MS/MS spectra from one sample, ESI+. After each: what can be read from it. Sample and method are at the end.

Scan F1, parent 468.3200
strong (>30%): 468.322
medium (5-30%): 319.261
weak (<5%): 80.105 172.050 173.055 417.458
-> No annotation. RT 8.2 min.

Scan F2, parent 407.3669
strong (>30%): 69.070 [C5H9+] 81.070 [C6H9+] 95.086 [C7H11+] 109.101 [C8H13+] 119.086 [C9H11+] 121.101 [C9H13+] 123.117 [C9H15+] 135.117 [C10H15+] 147.117 [C11H15+] 407.369 [C30H47+ precursor]
-> Composition C30H47+; not identified further. RT 8.6 min.

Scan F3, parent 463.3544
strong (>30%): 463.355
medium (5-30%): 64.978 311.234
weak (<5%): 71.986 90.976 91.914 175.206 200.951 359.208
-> No confident match or formula. RT 8.8 min.

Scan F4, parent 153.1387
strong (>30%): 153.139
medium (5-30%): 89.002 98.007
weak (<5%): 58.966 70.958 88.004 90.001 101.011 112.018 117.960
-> Unknown. RT 9.3 min.

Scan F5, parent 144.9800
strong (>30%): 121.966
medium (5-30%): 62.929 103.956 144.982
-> No confident match or formula. RT 9.9 min.

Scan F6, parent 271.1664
strong (>30%): 124.087 [C6H10N3+] 148.087 [C8H10N3+] 230.140 [C12H16N5+ (C2H3N lost)] 271.166 [C14H19N6+ precursor]
medium (5-30%): 91.910 135.003 189.114 [C10H13N4+ (C4H6N2 lost)] 213.114 [C12H13N4+ (C2H6N2 lost)] 240.234 254.140 [C14H16N5+ (NH3 lost)]
-> Ion formula probably C14H19N6+. RT 11.8 min.

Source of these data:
Organism: Rattus norvegicus
Acquired on: Q Exactive
Preparation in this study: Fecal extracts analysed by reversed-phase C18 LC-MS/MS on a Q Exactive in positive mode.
Treatment: prebiotic diet
Material: feces
Setting: normal light-dark cycle
Title: ONR Primary - Rat - fecal
Accession: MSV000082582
